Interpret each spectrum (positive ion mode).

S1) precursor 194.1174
194.117	1.00 <C11H16NO2+ precursor>
135.044	0.53 <C8H7O2+>
136.047	0.06
107.049	0.04 <C7H7O+>
135.117	0.02
149.096	0.01
135.080	0.01
ID: Ion formula C11H16NO2+; adduct and structure open. Observed at 4.9 min.

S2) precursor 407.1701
407.168	1.00 <C21H27O8+ precursor>
389.158	0.43 <C21H25O7+>
390.157	0.37
89.060	0.35 <C4H9O2+>
371.148	0.33 <C21H23O6+>
343.155	0.31 <C20H23O5+>
133.086	0.26 <C6H13O3+>
87.044	0.25 <C4H7O2+>
103.039	0.23 <C4H7O3+>
361.165	0.23 <C20H25O6+>
372.148	0.15
391.138	0.15 <C20H23O8+>
327.158	0.14 <C20H23O4+>
373.129	0.14 <C20H21O7+>
297.147	0.13 <C19H21O3+>
107.086	0.12 <C8H11+>
327.123	0.11 <C19H19O5+>
83.049	0.11 <C5H7O+>
157.101	0.11 <C12H13+>
287.127	0.11 <C17H19O4+>
283.133	0.11 <C18H19O3+>
311.128	0.10 <C19H19O4+>
ID: C21H27O8+; most likely C21H26O8 as [M+H]+. No structure assigned. Observed at 5.1 min.

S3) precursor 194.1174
194.117	1.00 <C11H16NO2+ precursor>
135.044	0.52 <C8H7O2+>
136.048	0.06
107.049	0.04 <C7H7O+>
107.085	0.01
177.091	0.01
149.096	0.01
121.101	0.01
109.959	0.01
ID: Ion formula C11H16NO2+; adduct and structure open. Observed at 5.0 min.

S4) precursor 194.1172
194.118	1.00 <C11H16NO2+ precursor>
135.044	0.58 <C8H7O2+>
136.047	0.06
107.049	0.05 <C7H7O+>
135.117	0.03 <C10H15+>
149.096	0.02 <C10H13O+>
107.086	0.02
135.080	0.02
93.070	0.02
ID: Ion formula C11H16NO2+; adduct and structure open. Observed at 4.8 min.

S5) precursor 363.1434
363.142	1.00 <C19H23O7+ precursor>
345.132	0.30 <C19H21O6+>
149.023	0.21 <C8H5O3+>
346.167	0.20
346.131	0.17
345.171	0.17
271.133	0.16 <C17H19O3+>
299.126	0.16 <C18H19O4+>
173.096	0.16 <C12H13O+>
211.112	0.15 <C15H15O+>
327.122	0.15 <C19H19O5+>
257.118	0.15 <C16H17O3+>
300.127	0.09
285.112	0.09 <C17H17O4+>
131.086	0.09 <C10H11+>
319.160	0.08
281.118	0.08 <C18H17O3+>
318.135	0.08
185.096	0.08 <C13H13O+>
105.070	0.08 <C8H9+>
317.139	0.08 <C18H21O5+>
225.127	0.07 <C16H17O+>
ID: C19H23O7+; most likely C19H22O7 as [M+H]+. No structure assigned. Observed at 4.6 min.
Ranked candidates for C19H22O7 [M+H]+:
- 0.17 Nagilactone C, CC(C)c1oc(=O)cc2c1C(O)C1OC(=O)C3(C)C(O)C4OC4C2(C)C13
- 0.83 other

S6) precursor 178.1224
178.123	1.00 <C11H16NO+ precursor>
119.049	0.46 <C8H7O+>
91.054	0.15 <C7H7+>
120.052	0.05
88.022	0.02
133.101	0.01
92.057	0.01
128.951	0.01
ID: Ion formula C11H16NO+; adduct and structure open. Observed at 5.1 min.

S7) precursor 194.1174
194.117	1.00 <C11H16NO2+ precursor>
135.044	0.53 <C8H7O2+>
136.047	0.06
107.049	0.04 <C7H7O+>
107.085	0.02
149.096	0.02
177.091	0.02
149.060	0.01
121.101	0.01
135.117	0.01
ID: Ion formula C11H16NO2+; adduct and structure open. Observed at 4.6 min.

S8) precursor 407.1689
407.168	1.00 <C21H27O8+ precursor>
389.160	0.31 <C21H25O7+>
89.060	0.26 <C4H9O2+>
343.155	0.23 <C20H23O5+>
389.121	0.23
315.158	0.21 <C19H23O4+>
109.064	0.18 <C7H9O+>
133.086	0.12 <C6H13O3+>
390.158	0.12
87.044	0.12 <C4H7O2+>
391.136	0.12
301.143	0.12 <C18H21O4+>
363.180	0.11 <C20H27O6+>
327.159	0.11 <C20H23O4+>
345.170	0.11 <C20H25O5+>
145.101	0.11 <C11H13+>
373.166	0.11
189.091	0.10 <C12H13O2+>
345.133	0.10 <C19H21O6+>
213.091	0.10 <C14H13O2+>
253.122	0.10 <C17H17O2+>
157.101	0.10 <C12H13+>
ID: Ion formula probably C21H27O8+. Observed at 5.0 min.

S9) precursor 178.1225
178.123	1.00 <C11H16NO+ precursor>
119.049	0.48 <C8H7O+>
91.054	0.15 <C7H7+>
120.052	0.04
88.022	0.02
133.101	0.01
92.058	0.01
146.961	0.01
128.951	0.01
ID: Ion formula C11H16NO+; adduct and structure open. Observed at 4.6 min.

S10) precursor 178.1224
178.123	1.00 <C11H16NO+ precursor>
119.049	0.46 <C8H7O+>
91.054	0.15 <C7H7+>
120.053	0.05
88.022	0.01
119.086	0.01
92.058	0.01
128.950	0.01
146.961	0.01
105.070	0.01
ID: Ion formula C11H16NO+; adduct and structure open. Observed at 5.3 min.

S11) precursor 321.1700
321.168	1.00 <C18H25O5+ precursor>
215.106	0.37 <C14H15O2+>
257.154	0.20 <C17H21O2+>
257.117	0.19 <C16H17O3+>
303.158	0.18 <C18H23O4+>
303.125	0.18
243.138	0.16 <C16H19O2+>
159.117	0.15 <C12H15+>
304.157	0.15
285.147	0.14 <C18H21O3+>
304.122	0.14
229.122	0.12 <C15H17O2+>
173.133	0.08 <C13H17+>
275.129	0.08 <C16H19O4+>
217.123	0.08 <C14H17O2+>
201.091	0.07 <C13H13O2+>
275.164	0.07 <C17H23O3+>
201.128	0.07 <C14H17O+>
133.101	0.07 <C10H13+>
213.126	0.07 <C15H17O+>
215.143	0.07 <C15H19O+>
147.081	0.06 <C10H11O+>
ID: Ion formula C18H25O5+; adduct and structure open. Observed at 5.3 min.

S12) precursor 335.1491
335.147	1.00 <C18H23O6+ precursor>
271.133	0.26 <C17H19O3+>
289.144	0.23 <C17H21O4+>
317.139	0.23 <C18H21O5+>
318.136	0.22
299.126	0.21 <C18H19O4+>
187.112	0.20 <C13H15O+>
243.138	0.19 <C16H19O2+>
318.172	0.18
159.117	0.17 <C12H15+>
199.112	0.16 <C14H15O+>
173.096	0.16 <C12H13O+>
197.133	0.15 <C15H17+>
303.169	0.10
317.176	0.09
157.101	0.09 <C12H13+>
229.122	0.08 <C15H17O2+>
161.096	0.08 <C11H13O+>
107.086	0.08 <C8H11+>
275.129	0.07 <C16H19O4+>
215.107	0.07 <C14H15O2+>
319.118	0.07 <C17H19O6+>
ID: Ion formula C18H23O6+; adduct and structure open. Observed at 5.1 min.

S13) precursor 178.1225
178.123	1.00 <C11H16NO+ precursor>
119.049	0.48 <C8H7O+>
91.054	0.13 <C7H7+>
120.053	0.05
128.950	0.01
125.002	0.01
92.058	0.01
146.961	0.01
88.022	0.01
ID: Ion formula C11H16NO+; adduct and structure open. Observed at 5.2 min.

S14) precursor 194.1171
194.118	1.00 <C11H16NO2+ precursor>
135.044	0.54 <C8H7O2+>
136.047	0.05
107.049	0.04 <C7H7O+>
177.091	0.02
149.096	0.02
135.117	0.02
107.085	0.01
121.101	0.01
135.080	0.01
109.958	0.01
ID: Ion formula C11H16NO2+; adduct and structure open. Observed at 5.2 min.

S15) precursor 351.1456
351.143	1.00 <C18H23O7+ precursor>
333.134	0.37 <C18H21O6+>
334.132	0.29
199.112	0.27 <C14H15O+>
287.127	0.26 <C17H19O4+>
315.122	0.26 <C18H19O5+>
305.138	0.25 <C17H21O5+>
334.167	0.24
217.123	0.20 <C14H17O2+>
273.113	0.19 <C16H17O4+>
227.107	0.18 <C15H15O2+>
159.117	0.18 <C12H15+>
171.117	0.18 <C13H15+>
335.150	0.18
187.112	0.18 <C13H15O+>
317.137	0.17
243.138	0.17 <C16H19O2+>
245.118	0.17 <C15H17O3+>
203.106	0.16 <C13H15O2+>
195.117	0.15 <C15H15+>
259.133	0.14 <C16H19O3+>
315.156	0.12
ID: C18H23O7+; most likely C18H22O7 as [M+H]+. No structure assigned. Observed at 4.6 min.

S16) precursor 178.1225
178.123	1.00 <C11H16NO+ precursor>
119.049	0.48 <C8H7O+>
91.054	0.15 <C7H7+>
120.052	0.04
88.022	0.01
133.101	0.01
125.003	0.01
ID: Ion formula C11H16NO+; adduct and structure open. Observed at 4.7 min.

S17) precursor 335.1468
335.147	1.00 <C18H23O6+ precursor>
317.138	0.32 <C18H21O5+>
289.143	0.23 <C17H21O4+>
318.138	0.22
229.122	0.18 <C15H17O2+>
157.101	0.18 <C12H13+>
243.138	0.16 <C16H19O2+>
290.144	0.15
143.086	0.14 <C11H11+>
271.133	0.14 <C17H19O3+>
317.174	0.12
145.101	0.09 <C11H13+>
187.112	0.08 <C13H15O+>
215.143	0.08 <C15H19O+>
301.144	0.08
159.116	0.07 <C12H15+>
161.097	0.07 <C11H13O+>
119.085	0.07 <C9H11+>
201.128	0.07 <C14H17O+>
147.081	0.07 <C10H11O+>
217.121	0.07
164.071	0.07
ID: Ion formula C18H23O6+; adduct and structure open. May be an in-source fragment. Observed at 5.4 min.

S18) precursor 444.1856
89.060	1.00 <C4H9O2+>
133.086	0.66 <C6H13O3+>
87.044	0.66 <C4H7O2+>
409.150	0.57 <C20H25O9+>
363.145	0.40 <C19H23O7+>
345.134	0.33 <C19H21O6+>
391.138	0.23 <C20H23O8+>
109.065	0.22 <C7H9O+>
331.117	0.21 <C18H19O6+>
327.123	0.13 <C19H19O5+>
373.125	0.13
271.133	0.13 <C17H19O3+>
317.138	0.12 <C18H21O5+>
83.049	0.11 <C5H7O+>
391.181	0.11
95.049	0.11 <C6H7O+>
399.140	0.10
335.149	0.10 <C18H23O6+>
177.112	0.10 <C8H17O4+>
157.101	0.10 <C12H13+>
167.070	0.10 <C9H11O3+>
257.117	0.10
ID: C20H30NO10+; most likely C20H26O10 as [M+NH4]+. No structure assigned. Observed at 4.8 min.

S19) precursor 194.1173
194.117	1.00 <C11H16NO2+ precursor>
135.044	0.52 <C8H7O2+>
136.048	0.06
107.049	0.05 <C7H7O+>
107.086	0.02
135.080	0.01
149.096	0.01
109.959	0.01
121.101	0.01
ID: Ion formula C11H16NO2+; adduct and structure open. Observed at 5.1 min.

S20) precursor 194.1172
194.117	1.00 <C11H16NO2+ precursor>
135.044	0.52 <C8H7O2+>
136.048	0.06
107.049	0.04 <C7H7O+>
135.116	0.02
177.091	0.01
109.959	0.01
121.101	0.01
135.081	0.01
107.086	0.01
ID: Ion formula C11H16NO2+; adduct and structure open. Observed at 5.3 min.

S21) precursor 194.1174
194.117	1.00 <C11H16NO2+ precursor>
135.044	0.54 <C8H7O2+>
136.048	0.05
107.049	0.04 <C7H7O+>
135.117	0.03 <C10H15+>
107.086	0.02
135.080	0.01
177.091	0.01
121.101	0.01
149.096	0.01
93.070	0.01
109.958	0.01
170.974	0.01
ID: Ion formula C11H16NO2+; adduct and structure open. Observed at 4.7 min.

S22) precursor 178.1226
178.123	1.00 <C11H16NO+ precursor>
119.049	0.49 <C8H7O+>
91.054	0.15 <C7H7+>
120.052	0.06
133.101	0.02
88.022	0.02
128.951	0.01
125.003	0.01
92.058	0.01
ID: Ion formula C11H16NO+; adduct and structure open. Observed at 4.8 min.

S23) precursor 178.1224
178.123	1.00 <C11H16NO+ precursor>
119.049	0.47 <C8H7O+>
91.054	0.15 <C7H7+>
120.052	0.05
128.951	0.02
133.101	0.01
88.022	0.01
123.081	0.01
92.058	0.01
119.086	0.01
ID: Ion formula C11H16NO+; adduct and structure open. Observed at 4.9 min.

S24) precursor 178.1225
178.123	1.00 <C11H16NO+ precursor>
119.049	0.47 <C8H7O+>
91.054	0.14 <C7H7+>
120.053	0.05
88.022	0.02
128.951	0.01
92.058	0.01
133.101	0.01
125.003	0.01
ID: Ion formula C11H16NO+; adduct and structure open. Observed at 5.0 min.

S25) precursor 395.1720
395.168	1.00 <C20H27O8+ precursor>
379.138	0.58 <C19H23O8+>
361.128	0.56 <C19H21O7+>
377.162	0.49
378.157	0.40
271.133	0.39 <C17H19O3+>
315.159	0.38 <C19H23O4+>
315.121	0.33 <C18H19O5+>
287.128	0.33 <C17H19O4+>
359.148	0.32 <C20H23O6+>
333.133	0.32 <C18H21O6+>
345.144	0.30
297.148	0.29 <C19H21O3+>
379.180	0.29
173.096	0.29 <C12H13O+>
225.128	0.28 <C16H17O+>
343.155	0.28
361.166	0.28
195.117	0.27 <C15H15+>
377.122	0.27
317.137	0.26 <C18H21O5+>
343.115	0.26
ID: Ion formula C20H27O8+; adduct and structure open. Observed at 4.8 min.

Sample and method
Source given for the study: environmental samples
MS platform: Q Exactive
Preparation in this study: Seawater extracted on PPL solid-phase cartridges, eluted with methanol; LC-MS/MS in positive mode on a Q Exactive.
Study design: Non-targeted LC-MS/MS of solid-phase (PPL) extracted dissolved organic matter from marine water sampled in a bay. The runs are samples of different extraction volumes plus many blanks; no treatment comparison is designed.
Extract: PPL solid-phase extraction
Material: seawater dissolved organic matter
Method: positive mode
Title: Marine DOM Hawaii K-Bay Survey
